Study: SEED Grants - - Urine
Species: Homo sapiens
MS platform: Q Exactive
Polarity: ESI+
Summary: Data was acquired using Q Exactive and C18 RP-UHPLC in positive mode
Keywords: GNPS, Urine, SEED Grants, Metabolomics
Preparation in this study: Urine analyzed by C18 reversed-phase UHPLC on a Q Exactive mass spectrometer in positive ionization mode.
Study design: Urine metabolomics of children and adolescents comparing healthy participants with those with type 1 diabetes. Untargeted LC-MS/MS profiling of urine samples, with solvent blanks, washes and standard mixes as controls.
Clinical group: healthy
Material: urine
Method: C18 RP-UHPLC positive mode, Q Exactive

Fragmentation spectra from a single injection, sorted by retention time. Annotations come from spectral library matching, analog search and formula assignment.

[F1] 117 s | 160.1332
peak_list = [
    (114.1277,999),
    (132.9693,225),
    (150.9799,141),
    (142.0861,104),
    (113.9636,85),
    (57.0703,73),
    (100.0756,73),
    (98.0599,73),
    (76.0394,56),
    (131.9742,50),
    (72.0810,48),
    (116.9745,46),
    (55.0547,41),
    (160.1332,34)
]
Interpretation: The ion is C8H18NO2+. Likely class: Carboxylic acids and derivatives. Estimated probability 1.00.
Peak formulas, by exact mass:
  55.0547 C4H7+ (C4H11NO2 lost)
  57.0703 C4H9+ (C4H9NO2 lost)
  72.0810 C4H10N+ (C4H8O2 lost)
  76.0394 C2H6NO2+ (C6H12 lost)
  98.0599 C5H8NO+ (C3H10O lost)
  100.0756 C5H10NO+ (C3H8O lost)
  114.1277 C7H16N+ (CH2O2 lost)
  160.1332 C8H18NO2+ precursor

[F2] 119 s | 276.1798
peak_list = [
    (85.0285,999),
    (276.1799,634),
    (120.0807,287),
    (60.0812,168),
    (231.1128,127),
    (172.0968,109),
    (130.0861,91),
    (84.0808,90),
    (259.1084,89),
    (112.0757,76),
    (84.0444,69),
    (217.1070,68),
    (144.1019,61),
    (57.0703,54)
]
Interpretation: acylcarnitine; CAR 6:0;O; C13H25NO5; [M+H]+.
Peak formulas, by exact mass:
  57.0703 C4H9+
  60.0812 C3H10N+
  84.0444 C4H6NO+ (C9H20O4 lost)
  84.0808 C5H10N+ (C8H16O5 lost)
  85.0285 C4H5O2+ (C9H21NO3 lost)
  112.0757 C6H10NO+ (C7H16O4 lost)
  120.0807 C8H10N+ (C5H16O5 lost)
  130.0861 C6H12NO2+ (C7H14O3 lost)
  144.1019 C7H14NO2+ (C6H12O3 lost)
  172.0968 C8H14NO3+ (C5H12O2 lost)
  217.1070 C10H17O5+ (C3H9N lost)
  276.1799 C13H26NO5+ precursor

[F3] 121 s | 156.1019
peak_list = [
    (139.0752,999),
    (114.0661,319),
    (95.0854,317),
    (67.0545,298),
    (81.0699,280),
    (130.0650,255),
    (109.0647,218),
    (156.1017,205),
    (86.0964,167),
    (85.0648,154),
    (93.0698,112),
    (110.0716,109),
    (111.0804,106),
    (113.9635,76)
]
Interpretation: The ion is C8H14NO2+. Estimated probability 1.00.
Peak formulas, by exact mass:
  67.0545 C5H7+ (C3H7NO2 lost)
  81.0699 C6H9+ (C2H5NO2 lost)
  85.0648 C5H9O+ (C3H5NO lost)
  93.0698 C7H9+ (CH5NO2 lost)
  95.0854 C7H11+ (CH3NO2 lost)
  109.0647 C7H9O+ (CH5NO lost)
  111.0804 C7H11O+ (CH3NO lost)
  139.0752 C8H11O2+ (NH3 lost)
  156.1017 C8H14NO2+ precursor

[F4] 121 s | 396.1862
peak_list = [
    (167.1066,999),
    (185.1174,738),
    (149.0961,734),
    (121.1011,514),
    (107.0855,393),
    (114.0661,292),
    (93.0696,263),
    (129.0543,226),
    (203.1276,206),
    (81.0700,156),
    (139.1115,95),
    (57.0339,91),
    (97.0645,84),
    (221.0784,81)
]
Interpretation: Ion C16H30NO10+, likely [M+NH4]+ of C16H26O10; structure open. Estimated probability 0.96.
Peak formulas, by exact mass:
  57.0339 C3H5O+
  81.0700 C6H9+
  93.0696 C7H9+
  97.0645 C6H9O+
  107.0855 C8H11+
  121.1011 C9H13+
  129.0543 C6H9O3+
  139.1115 C9H15O+
  149.0961 C10H13O+
  167.1066 C10H15O2+
  185.1174 C10H17O3+
  203.1276 C10H19O4+ (C6H11NO6 lost)

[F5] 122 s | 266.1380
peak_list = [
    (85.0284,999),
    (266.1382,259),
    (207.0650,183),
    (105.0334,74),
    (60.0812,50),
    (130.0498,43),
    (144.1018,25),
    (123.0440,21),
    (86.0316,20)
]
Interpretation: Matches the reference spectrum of Benzoyl-carnitine. Formula C14H20NO4, ion [M]+, structure c1ccccc1C(=O)OC(CC(=O)O)C[N+](C)(C)C. A positional isomer or stereoisomer could give the same spectrum.
Peak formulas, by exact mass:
  60.0812 C3H10N+ protonated trimethylamine
  85.0284 C4H5O2+ acylcarnitine marker
  105.0334 C7H5O+ benzoyl
  123.0440 C7H7O2+ (C7H13NO2 lost)
  144.1018 C7H14NO2+ (C7H6O2 lost)
  207.0650 C11H11O4+ (C3H9N lost)
  266.1382 C14H20NO4+ precursor

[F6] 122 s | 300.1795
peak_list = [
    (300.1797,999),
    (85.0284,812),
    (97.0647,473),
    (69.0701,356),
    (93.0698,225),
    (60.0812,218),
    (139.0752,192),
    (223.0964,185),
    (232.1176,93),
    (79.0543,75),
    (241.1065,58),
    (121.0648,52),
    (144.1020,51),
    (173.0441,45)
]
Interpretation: acylcarnitine; CAR 8:2;O; C15H25NO5; [M+H]+.
Peak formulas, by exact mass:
  60.0812 C3H10N+
  69.0701 C5H9+
  79.0543 C6H7+
  85.0284 C4H5O2+
  93.0698 C7H9+
  97.0647 C6H9O+
  121.0648 C8H9O+ (C7H17NO4 lost)
  139.0752 C8H11O2+ (C7H15NO3 lost)
  144.1020 C7H14NO2+ (C8H12O3 lost)
  173.0441 C7H9O5+ (C8H17N lost)
  223.0964 C12H15O4+ (C3H11NO lost)
  232.1176 C10H18NO5+ (C5H8 lost)
  241.1065 C12H17O5+ (C3H9N lost)
  300.1797 C15H26NO5+ precursor

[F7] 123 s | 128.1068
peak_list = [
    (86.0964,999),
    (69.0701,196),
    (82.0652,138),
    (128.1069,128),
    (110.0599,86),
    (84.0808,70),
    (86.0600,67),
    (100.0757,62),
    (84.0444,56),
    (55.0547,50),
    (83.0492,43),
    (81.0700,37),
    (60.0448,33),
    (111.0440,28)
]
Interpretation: The ion is C7H14NO+. Estimated probability 1.00.
Possible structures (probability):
  3-Amino-5-methylhexanoic acid, CC(C)CC(N)CC(=O)O as [M+H-H2O]+: 24%
  4-butylazetidin-2-one, CCCCC1CC(=O)N1 as [M+H]+: 5%
  3-Amino-4-methylhexanoic acid, CCC(C)C(N)CC(=O)O as [M+H-H2O]+: 4%
  4-(2-methylpropyl)azetidin-2-one, CC(C)CC1CC(=O)N1 as [M+H]+: 3%
  not listed: 64%
Peak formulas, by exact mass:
  55.0547 C4H7+ (C3H7NO lost)
  69.0701 C5H9+ (C2H5NO lost)
  82.0652 C5H8N+ (C2H6O lost)
  83.0492 C5H7O+ (C2H7N lost)
  84.0444 C4H6NO+ (C3H8 lost)
  84.0808 C5H10N+ (C2H4O lost)
  86.0600 C4H8NO+ (C3H6 lost)
  86.0964 C5H12N+ (C2H2O lost)
  100.0757 C5H10NO+ (C2H4 lost)
  128.1069 C7H14NO+ precursor

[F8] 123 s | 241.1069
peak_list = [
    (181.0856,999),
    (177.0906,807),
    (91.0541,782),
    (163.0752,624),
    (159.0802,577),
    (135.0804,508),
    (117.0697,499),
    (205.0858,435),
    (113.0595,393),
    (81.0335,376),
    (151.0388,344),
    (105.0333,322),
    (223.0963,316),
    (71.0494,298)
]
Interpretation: Not annotated.

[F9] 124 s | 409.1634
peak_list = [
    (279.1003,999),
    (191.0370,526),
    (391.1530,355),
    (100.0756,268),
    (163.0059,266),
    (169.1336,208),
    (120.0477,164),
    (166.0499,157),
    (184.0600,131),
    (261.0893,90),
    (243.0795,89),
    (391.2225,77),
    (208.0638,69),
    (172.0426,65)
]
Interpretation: Ion C16H29N2O8S+, likely [M+H]+ of C16H28N2O8S; structure open. Estimated probability 0.95.
Peak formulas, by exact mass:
  100.0756 C5H10NO+
  120.0477 C4H10NOS+
  163.0059 C5H7O4S+
  166.0499 C8H8NO3+
  169.1336 C9H17N2O+
  172.0426 C7H10NO2S+
  184.0600 C8H10NO4+
  191.0370 C7H11O4S+
  208.0638 C7H14NO4S+
  243.0795 C10H15N2O3S+ (C6H14O5 lost)
  261.0893 C10H17N2O4S+ (C6H12O4 lost)
  279.1003 C10H19N2O5S+ (C6H10O3 lost)
  391.1530 C16H27N2O7S+ (H2O lost)

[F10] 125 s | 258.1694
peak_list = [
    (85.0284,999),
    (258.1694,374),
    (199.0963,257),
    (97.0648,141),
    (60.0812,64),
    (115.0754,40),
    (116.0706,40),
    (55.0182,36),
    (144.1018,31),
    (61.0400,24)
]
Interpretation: acylcarnitine; CAR 6:1; C13H23NO4; [M+H]+.
Peak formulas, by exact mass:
  60.0812 C3H10N+ (C10H14O4 lost)
  85.0284 C4H5O2+ (C9H19NO2 lost)
  97.0648 C6H9O+ (C7H15NO3 lost)
  115.0754 C6H11O2+ (C7H13NO2 lost)
  199.0963 C10H15O4+ (C3H9N lost)
  258.1694 C13H24NO4+ precursor

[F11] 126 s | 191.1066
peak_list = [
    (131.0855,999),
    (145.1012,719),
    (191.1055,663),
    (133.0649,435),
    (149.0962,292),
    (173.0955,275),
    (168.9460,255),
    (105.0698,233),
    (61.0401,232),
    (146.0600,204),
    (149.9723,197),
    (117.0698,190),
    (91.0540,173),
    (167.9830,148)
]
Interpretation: The ion is C12H15O2+. Estimated probability 1.00.
Peak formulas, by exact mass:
  91.0540 C7H7+ (C5H8O2 lost)
  105.0698 C8H9+ (C4H6O2 lost)
  117.0698 C9H9+ (C3H6O2 lost)
  131.0855 C10H11+ (C2H4O2 lost)
  133.0649 C9H9O+ (C3H6O lost)
  145.1012 C11H13+ (CH2O2 lost)
  149.0962 C10H13O+ (C2H2O lost)
  173.0955 C12H13O+ (H2O lost)
  191.1055 C12H15O2+ precursor

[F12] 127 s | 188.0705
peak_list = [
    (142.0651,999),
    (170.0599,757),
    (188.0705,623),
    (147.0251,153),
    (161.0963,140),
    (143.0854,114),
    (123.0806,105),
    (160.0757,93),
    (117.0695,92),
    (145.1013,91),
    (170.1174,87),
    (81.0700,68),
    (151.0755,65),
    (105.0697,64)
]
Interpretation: The ion is C11H10NO2+. Estimated probability 1.00.
Peak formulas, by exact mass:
  105.0697 C8H9+ (C3HNO2 lost)
  117.0695 C9H9+ (C2HNO2 lost)
  142.0651 C10H8N+ (CH2O2 lost)
  160.0757 C10H10NO+ (CO lost)
  170.0599 C11H8NO+ (H2O lost)
  188.0705 C11H10NO2+ precursor

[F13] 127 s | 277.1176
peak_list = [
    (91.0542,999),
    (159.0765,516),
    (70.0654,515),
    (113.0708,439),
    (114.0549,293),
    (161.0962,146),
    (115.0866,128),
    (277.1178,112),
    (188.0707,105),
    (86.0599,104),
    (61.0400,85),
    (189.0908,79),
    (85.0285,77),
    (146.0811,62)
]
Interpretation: The ion is C14H17N2O4+. Likely class: Carboxylic acids and derivatives. Estimated probability 0.95.
Peak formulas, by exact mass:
  70.0654 C4H8N+
  85.0285 C4H5O2+ (C10H12N2O2 lost)
  86.0599 C4H8NO+ (C10H9NO3 lost)
  91.0542 C7H7+ (C7H10N2O4 lost)
  113.0708 C5H9N2O+ (C9H8O3 lost)
  114.0549 C5H8NO2+ (C9H9NO2 lost)
  115.0866 C5H11N2O+ (C9H6O3 lost)
  146.0811 C6H12NO3+ (C8H5NO lost)
  159.0765 C6H11N2O3+ (C8H6O lost)
  161.0962 C11H13O+ (C3H4N2O3 lost)
  188.0707 C11H10NO2+ (C3H7NO2 lost)
  189.0908 C12H13O2+ (C2H4N2O2 lost)
  277.1178 C14H17N2O4+ precursor

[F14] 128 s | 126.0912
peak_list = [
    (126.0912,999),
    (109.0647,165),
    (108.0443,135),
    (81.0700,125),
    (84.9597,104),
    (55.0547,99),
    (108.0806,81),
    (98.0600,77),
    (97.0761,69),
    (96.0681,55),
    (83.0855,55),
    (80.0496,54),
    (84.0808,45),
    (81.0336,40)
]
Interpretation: The ion is C7H12NO+. Estimated probability 0.99.
Peak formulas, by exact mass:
  55.0547 C4H7+ (C3H5NO lost)
  80.0496 C5H6N+ (C2H6O lost)
  81.0336 C5H5O+ (C2H7N lost)
  81.0700 C6H9+ (CH3NO lost)
  83.0855 C6H11+ (HNCO lost)
  84.0808 C5H10N+ (C2H2O lost)
  98.0600 C5H8NO+ (C2H4 lost)
  108.0806 C7H10N+ (H2O lost)
  109.0647 C7H9O+ (NH3 lost)
  126.0912 C7H12NO+ precursor

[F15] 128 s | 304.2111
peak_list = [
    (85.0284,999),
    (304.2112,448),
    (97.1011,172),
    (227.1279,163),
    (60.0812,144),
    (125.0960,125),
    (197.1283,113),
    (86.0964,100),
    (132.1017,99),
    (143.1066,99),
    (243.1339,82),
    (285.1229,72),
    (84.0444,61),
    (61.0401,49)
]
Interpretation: Fragments are those of a acylcarnitine. Mass fits CAR 8:0;O, C15H29NO5, as [M+H]+.
Peak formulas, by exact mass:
  60.0812 C3H10N+
  84.0444 C4H6NO+
  85.0284 C4H5O2+
  86.0964 C5H12N+
  97.1011 C7H13+
  125.0960 C8H13O+ (C7H17NO4 lost)
  132.1017 C6H14NO2+ (C9H16O3 lost)
  143.1066 C8H15O2+ (C7H15NO3 lost)
  227.1279 C12H19O4+ (C3H11NO lost)
  304.2112 C15H30NO5+ precursor

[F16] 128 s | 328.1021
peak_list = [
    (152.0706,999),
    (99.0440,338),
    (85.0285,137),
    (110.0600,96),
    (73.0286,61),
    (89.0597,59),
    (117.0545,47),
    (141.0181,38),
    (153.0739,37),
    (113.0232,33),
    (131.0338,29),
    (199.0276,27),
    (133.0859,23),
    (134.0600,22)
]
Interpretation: Tentative: Acetaminophen glucuronide (C14H17NO8, [M+H]+), CC(=O)Nc1ccc(OC2OC(C(=O)O)C(O)C(O)C2O)cc1, or a close isomer. Belongs to Organooxygen compounds.
Peak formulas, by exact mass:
  73.0286 C3H5O2+
  85.0285 C4H5O2+
  110.0600 C6H8NO+
  113.0232 C5H5O3+
  131.0338 C5H7O4+ (C9H11NO4 lost)
  141.0181 C6H5O4+ (C8H13NO4 lost)
  152.0706 C8H10NO2+ (C6H8O6 lost)

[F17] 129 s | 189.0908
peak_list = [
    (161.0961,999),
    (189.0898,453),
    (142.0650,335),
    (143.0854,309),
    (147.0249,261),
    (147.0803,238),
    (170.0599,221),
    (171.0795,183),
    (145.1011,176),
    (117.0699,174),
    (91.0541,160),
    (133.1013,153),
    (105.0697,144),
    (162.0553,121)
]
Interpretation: The ion is C12H13O2+. Estimated probability 0.99.
Peak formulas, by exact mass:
  91.0541 C7H7+ (C5H6O2 lost)
  105.0697 C8H9+ (C4H4O2 lost)
  117.0699 C9H9+ (C3H4O2 lost)
  133.1013 C10H13+ (C2O2 lost)
  143.0854 C11H11+ (CH2O2 lost)
  145.1011 C11H13+ (CO2 lost)
  147.0803 C10H11O+ (C2H2O lost)
  161.0961 C11H13O+ (CO lost)
  171.0795 C12H11O+ (H2O lost)
  189.0898 C12H13O2+ precursor

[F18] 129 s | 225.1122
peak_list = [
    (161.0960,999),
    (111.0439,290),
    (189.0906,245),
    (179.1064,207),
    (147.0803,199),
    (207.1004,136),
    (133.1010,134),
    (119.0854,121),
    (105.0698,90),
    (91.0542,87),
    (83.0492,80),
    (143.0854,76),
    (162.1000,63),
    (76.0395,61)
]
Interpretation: The ion is C12H17O4+. Estimated probability 1.00.
Peak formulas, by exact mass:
  83.0492 C5H7O+ (C7H10O3 lost)
  91.0542 C7H7+ (C5H10O4 lost)
  105.0698 C8H9+ (C4H8O4 lost)
  111.0439 C6H7O2+ (C6H10O2 lost)
  119.0854 C9H11+ (C3H6O4 lost)
  133.1010 C10H13+ (C2H4O4 lost)
  143.0854 C11H11+ (CH6O4 lost)
  147.0803 C10H11O+ (C2H6O3 lost)
  161.0960 C11H13O+ (CH2O2 + H2O lost)
  179.1064 C11H15O2+ (CH2O2 lost)
  189.0906 C12H13O2+ (2 H2O lost)
  207.1004 C12H15O3+ (H2O lost)

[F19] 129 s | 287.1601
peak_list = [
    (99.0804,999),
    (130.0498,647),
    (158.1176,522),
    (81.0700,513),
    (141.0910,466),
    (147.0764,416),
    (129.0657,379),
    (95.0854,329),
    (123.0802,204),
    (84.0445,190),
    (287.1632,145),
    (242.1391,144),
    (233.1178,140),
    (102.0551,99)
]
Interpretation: Ion C13H23N2O5+, likely [M+H]+ of C13H22N2O5; structure open. Likely class: Carboxylic acids and derivatives. Estimated probability 0.95.
Peak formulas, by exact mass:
  81.0700 C6H9+
  84.0445 C4H6NO+
  95.0854 C7H11+ (C6H12N2O5 lost)
  99.0804 C6H11O+ (C7H12N2O4 lost)
  102.0551 C4H8NO2+ (C9H15NO3 lost)
  123.0802 C8H11O+ (C5H12N2O4 lost)
  129.0657 C5H9N2O2+ (C8H14O3 lost)
  130.0498 C5H8NO3+ (C8H15NO2 lost)
  141.0910 C8H13O2+ (C5H10N2O3 lost)
  147.0764 C5H11N2O3+ (C8H12O2 lost)
  158.1176 C8H16NO2+ (C5H7NO3 lost)
  242.1391 C12H20NO4+ (CH3NO lost)
  287.1632 C13H23N2O5+ precursor

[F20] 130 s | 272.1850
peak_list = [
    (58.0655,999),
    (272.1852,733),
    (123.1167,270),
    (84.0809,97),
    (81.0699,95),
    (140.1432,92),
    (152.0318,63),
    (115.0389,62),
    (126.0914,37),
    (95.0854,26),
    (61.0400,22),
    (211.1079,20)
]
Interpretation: Ion C14H26NO4+, likely [M+H]+ of C14H25NO4; structure open. Likely class: Fatty Acyls. Estimated probability 0.97.
Possible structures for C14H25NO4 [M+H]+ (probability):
  COC(=O)CCC(=O)OC1CC(C)(C)NC(C)(C)C1: 25%
  CC1(C)CC(OC(=O)CCCC(=O)O)CC(C)(C)N1: 23%
  CC(CC(=O)OC1CC(C)(C)NC(C)(C)C1)C(=O)O: 4%
  not listed: 48%
Peak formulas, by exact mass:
  58.0655 C3H8N+
  81.0699 C6H9+ (C8H17NO4 lost)
  84.0809 C5H10N+ (C9H16O4 lost)
  115.0389 C5H7O3+ (C9H19NO lost)
  123.1167 C9H15+ (C5H11NO4 lost)
  140.1432 C9H18N+ (C5H8O4 lost)
  272.1852 C14H26NO4+ precursor
